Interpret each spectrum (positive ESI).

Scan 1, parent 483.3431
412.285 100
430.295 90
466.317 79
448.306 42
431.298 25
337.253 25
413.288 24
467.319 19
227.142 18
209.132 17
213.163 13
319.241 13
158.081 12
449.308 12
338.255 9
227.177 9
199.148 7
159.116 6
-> The ion is C26H47N2O6+. Likely class: Steroids and steroid derivatives. Estimated probability 0.99. tR 5.9 min.
Annotated peaks: 158.081 C7H12NO3+ | 159.116 C12H15+ | 199.148 C15H19+ | 209.132 C16H17+ | 213.163 C16H21+ | 227.142 C16H19O+ | 319.241 C24H31+ (C2H16N2O6 lost) | 337.253 C24H33O+ (C2H14N2O5 lost) | 412.285 C26H38NO3+ (H9NO3 lost) | 430.295 C26H40NO4+ (2 H2O + NH3 lost) | 448.306 C26H42NO5+ (H2O + NH3 lost) | 466.317 C26H44NO6+ (NH3 lost)

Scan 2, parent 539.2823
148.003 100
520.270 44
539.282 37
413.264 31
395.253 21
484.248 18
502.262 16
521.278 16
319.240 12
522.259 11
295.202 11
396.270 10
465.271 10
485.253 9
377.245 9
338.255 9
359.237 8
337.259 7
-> Best formula C23H39N8O5P as [M+H]+; not identified further. tR 5.5 min.
Annotated peaks: 319.240 C17H36O3P+ | 520.270 C23H37N8O4P+• | 522.259 C23H37N7O5P+ (NH3 lost) | 539.282 C23H40N8O5P+ precursor

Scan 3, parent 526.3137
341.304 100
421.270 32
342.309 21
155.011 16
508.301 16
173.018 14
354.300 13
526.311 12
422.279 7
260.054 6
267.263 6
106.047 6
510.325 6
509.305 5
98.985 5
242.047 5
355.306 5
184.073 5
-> [M+H]+ of LPS 18:0, C24H48NO9P. Estimated probability 0.93. tR 8.5 min.
Annotated peaks: 98.985 H4O4P+ | 184.073 C5H15NO4P+ | 341.304 C21H41O3+ (C3H8NO6P lost) | 354.300 C21H40NO3+ (C3H9O6P lost) | 421.270 C21H42O6P+ (C3H7NO3 lost) | 508.301 C24H47NO8P+ (H2O lost) | 526.311 C24H49NO9P+ precursor

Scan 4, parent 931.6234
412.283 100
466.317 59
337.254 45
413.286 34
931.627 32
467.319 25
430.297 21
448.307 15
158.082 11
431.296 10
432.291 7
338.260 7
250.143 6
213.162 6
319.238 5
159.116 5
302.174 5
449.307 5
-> The ion is C52H87N2O12+. Estimated probability 1.00. tR 5.9 min.
Annotated peaks: 159.116 C12H15+ | 250.143 C14H20NO3+ | 302.174 C18H24NO3+ | 319.238 C19H31N2O2+ | 337.254 C24H33O+ | 412.283 C26H38NO3+ | 430.297 C26H40NO4+ | 431.296 C30H39O2+ | 432.291 C29H38NO2+ | 448.307 C26H42NO5+ | 466.317 C26H44NO6+ | 931.627 C52H87N2O12+ precursor

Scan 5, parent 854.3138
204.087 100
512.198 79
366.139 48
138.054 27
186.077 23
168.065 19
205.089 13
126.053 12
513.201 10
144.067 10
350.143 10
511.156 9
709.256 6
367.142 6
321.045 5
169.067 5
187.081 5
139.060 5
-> Glycan LNFP I, CC(=O)NC1C(OC2C(O)C(CO)OC(OC3C(CO)OC(O)C(O)C3O)C2O)OC(CO)C(O)C1OC1OC(CO)C(O)C(O)C1OC1OC(C)C(O)C(O)C1O or a close isomer (C32H55NO25, [M+H]+). Likely class: Organooxygen compounds. Estimated probability 0.97. tR 0.5 min.
Structure candidates for C32H55NO25 [M+H]+, most likely first: 6% CC(=O)NC1C(OC2C(CO)OC(OC3C(CO)OC(O)C(O)C3O)C(O)C2O)OC(CO)C(OC2OC(CO)C(O)C(O)C2O)C1OC1OC(C)C(O)C(O)C1O | 5% Glycan LNFP III, CC(=O)NC1C(OC2C(O)C(CO)OC(OC3C(CO)OC(O)C(O)C3O)C2O)OC(CO)C(OC2OC(CO)C(O)C(O)C2O)C1OC1OC(C)C(O)C(O)C1O | 5% Glycan LNFP I, CC(=O)NC1C(OC2C(O)C(CO)OC(OC3C(CO)OC(O)C(O)C3O)C2O)OC(CO)C(O)C1OC1OC(CO)C(O)C(O)C1OC1OC(C)C(O)C(O)C1O | 4% Lacto-N-fucopentaose-2, CC(=O)NC1C(OC2C(O)C(CO)OC(OC(C(O)CO)C(O)C(O)C=O)C2O)OC(CO)C(OC2OC(C)C(O)C(O)C2O)C1OC1OC(CO)C(O)C(O)C1O | 4% CC(=O)NC1C(OC2C(O)C(CO)OC(OC3C(CO)OC(O)C(O)C3O)C2O)OC(CO)C(OC2OC(C)C(O)C(O)C2O)C1OC1OC(CO)C(O)C(O)C1O | 76% other
Annotated peaks: 138.054 C7H8NO2+ | 168.065 C8H10NO3+ | 186.077 C8H12NO4+ | 204.087 C8H14NO5+ | 321.045 C11H13O11+ | 350.143 C14H24NO9+ | 366.139 C14H24NO10+ | 512.198 C20H34NO14+

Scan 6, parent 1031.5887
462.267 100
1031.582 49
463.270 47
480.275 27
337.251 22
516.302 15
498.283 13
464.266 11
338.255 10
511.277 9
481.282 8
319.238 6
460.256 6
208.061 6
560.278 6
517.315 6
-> The ion is C52H91N2O14S2+. Likely class: Steroids and steroid derivatives. Estimated probability 1.00. tR 5.4 min.
Annotated peaks: 208.061 C10H10NO4+ | 319.238 C19H31N2O2+ | 1031.582 C52H91N2O14S2+ precursor

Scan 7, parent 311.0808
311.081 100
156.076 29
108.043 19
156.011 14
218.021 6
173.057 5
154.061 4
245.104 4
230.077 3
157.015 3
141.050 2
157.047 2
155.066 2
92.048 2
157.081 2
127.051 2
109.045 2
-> Sulfadimethoxine, COc1cc(NS(=O)(=O)c2ccc(N)cc2)nc(OC)n1 or a close isomer (C12H14N4O4S, [M+H]+). Likely class: Benzene and substituted derivatives. Estimated probability 0.99. tR 5.0 min.
Structure candidates for C12H14N4O4S [M+H]+, most likely first: 39% Sulfadimethoxine, COc1cc(NS(=O)(=O)c2ccc(N)cc2)nc(OC)n1 | 9% sulphamoprine, COc1cc(OC)nc(NS(=O)(=O)c2ccc(N)cc2)n1 | 5% Sulfadoxine, COc1ncnc(NS(=O)(=O)c2ccc(N)cc2)c1OC | 47% other
Annotated peaks: 92.048 C6H6N+ | 127.051 C5H7N2O2+ (C7H8N2O2S lost) | 154.061 C6H8N3O2+ (C6H7NO2S lost) | 156.011 C6H6NO2S+ (C6H9N3O2 lost) | 156.076 C6H10N3O2+ (C6H5NO2S lost) | 173.057 C9H7N3O+• | 245.104 C12H13N4O2+ (H2O2S lost) | 311.081 C12H15N4O4S+ precursor

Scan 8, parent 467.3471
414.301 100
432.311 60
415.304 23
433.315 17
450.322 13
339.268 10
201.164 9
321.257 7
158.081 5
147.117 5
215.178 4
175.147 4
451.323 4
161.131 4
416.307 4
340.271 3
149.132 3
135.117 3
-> [M+NH4]+ of C26H43NO5. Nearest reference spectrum Glycoursodeoxycholic acid, CC(CCC(=O)NCC(=O)O)C1CCC2C3C(O)CC4CC(O)CCC4(C)C3CCC12C; the fit is partial, so an isomer is as likely. tR 6.5 min.
Annotated peaks: 147.117 C11H15+ | 149.132 C11H17+ | 158.081 C7H12NO3+ | 161.131 C12H17+ | 175.147 C13H19+ | 201.164 C15H21+ | 215.178 C16H23+ | 321.257 C24H33+ (C2H14N2O5 lost) | 339.268 C24H35O+ (C2H12N2O4 lost) | 414.301 C26H40NO3+ (2 H2O + NH3 lost) | 432.311 C26H42NO4+ (H2O + NH3 lost) | 450.322 C26H44NO5+ (NH3 lost)

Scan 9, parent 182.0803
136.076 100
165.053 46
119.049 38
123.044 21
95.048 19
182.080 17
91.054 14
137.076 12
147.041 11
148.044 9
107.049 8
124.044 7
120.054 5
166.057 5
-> The ion is C9H12NO3+. Likely class: Carboxylic acids and derivatives. Estimated probability 1.00. tR 0.5 min.
Annotated peaks: 91.054 C7H7+ (C2H5NO3 lost) | 95.048 C6H7O+ (C3H5NO2 lost) | 107.049 C7H7O+ (C2H5NO2 lost) | 119.049 C8H7O+ (CH5NO2 lost) | 123.044 C7H7O2+ (C2H5NO lost) | 136.076 C8H10NO+ (CH2O2 lost) | 165.053 C9H9O3+ (NH3 lost) | 182.080 C9H12NO3+ precursor

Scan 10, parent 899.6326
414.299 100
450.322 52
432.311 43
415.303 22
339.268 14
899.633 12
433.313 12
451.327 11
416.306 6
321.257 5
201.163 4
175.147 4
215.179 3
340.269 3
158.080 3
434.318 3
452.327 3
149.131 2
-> The ion is C52H87N2O10+. Estimated probability 1.00. tR 6.5 min.
Annotated peaks: 201.163 C15H21+ | 321.257 C24H33+ | 339.268 C24H35O+ | 414.299 C26H40NO3+ | 432.311 C26H42NO4+ | 450.322 C26H44NO5+ | 899.633 C52H87N2O10+ precursor

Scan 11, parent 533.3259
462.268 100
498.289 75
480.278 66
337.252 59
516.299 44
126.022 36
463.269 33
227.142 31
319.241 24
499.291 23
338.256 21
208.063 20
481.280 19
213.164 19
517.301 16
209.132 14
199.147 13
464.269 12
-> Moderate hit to Taurocholic acid, CC(CCC(=O)NCCS(=O)(=O)O)C1CCC2C3C(O)CC4CC(O)CCC4(C)C3CC(O)C12C; C26H45NO7S as [M+NH4]+. The formula is firmer than the structure. Class: Lipids and lipid-like molecules / Steroids and steroid derivatives. tR 5.4 min.
Annotated peaks: 126.022 C2H8NO3S+ | 199.147 C15H19+ | 208.063 C7H14NO4S+ | 213.164 C16H21+ | 227.142 C16H19O+ | 462.268 C26H40NO4S+ (H9NO3 lost) | 480.278 C26H42NO5S+ (2 H2O + NH3 lost) | 498.289 C26H44NO6S+ (H2O + NH3 lost) | 516.299 C26H46NO7S+ (NH3 lost)

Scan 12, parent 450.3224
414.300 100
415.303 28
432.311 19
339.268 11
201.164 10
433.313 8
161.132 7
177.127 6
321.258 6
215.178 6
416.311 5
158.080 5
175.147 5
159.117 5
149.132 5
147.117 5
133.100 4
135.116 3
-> Neutral formula C26H43NO5 ([M+H]+); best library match Glycoursodeoxycholic acid, SMILES CC(CCC(=O)NCC(=O)O)C1CCC2C3C(O)CC4CC(O)CCC4(C)C3CCC12C. Regioisomers cannot be ruled out by MS2. Class: Lipids and lipid-like molecules > Steroids and steroid derivatives. tR 6.5 min.
Annotated peaks: 135.116 C10H15+ | 147.117 C11H15+ | 158.080 C7H12NO3+ (piece *C(C)CCC(=O)NCC(=O)O) | 161.132 C12H17+ | 175.147 C13H19+ | 177.127 C12H17O+ | 201.164 C15H21+ | 215.178 C16H23+ | 321.258 C24H33+ (C2H11NO5 lost) | 339.268 C24H35O+ (C2H9NO4 lost) | 414.300 C26H40NO3+ (2 H2O lost) | 432.311 C26H42NO4+ (H2O lost)

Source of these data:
Species: Homo sapiens
Mass spectrometer: maXis
Study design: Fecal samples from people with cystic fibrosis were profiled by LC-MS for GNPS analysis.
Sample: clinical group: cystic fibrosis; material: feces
Title: CF Fecal study
